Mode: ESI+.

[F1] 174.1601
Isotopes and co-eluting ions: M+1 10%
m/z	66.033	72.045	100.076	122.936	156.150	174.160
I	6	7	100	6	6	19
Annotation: Ion C8H20N3O+, likely [M+H]+ of C8H19N3O; structure open. tR 20.2 min. CE 35.
Structure candidates for C8H19N3O [M+H]+, most likely first: CC(=O)NCCCCNCCN (in silico): 7%; N-[3-(2-propan-2-ylhydrazinyl)propyl]acetamide, CC(=O)NCCCNNC(C)C: 7%; N-[3-(3-aminopropylamino)propyl]acetamide, CC(=O)NCCCNCCCN: 6%; other: 80%
Peak assignments: 174.160 = C8H20N3O+ precursor; 156.150 = C8H18N3+; 100.076 = C5H10NO+; 72.045 = C3H6NO+

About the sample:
Organism: Vibrio cholerae
Mass spectrometer: Thermo Fusion Orbitrap
Material: bacterial cells
Strain: N16961 background
Method: hilic pos
Dataset: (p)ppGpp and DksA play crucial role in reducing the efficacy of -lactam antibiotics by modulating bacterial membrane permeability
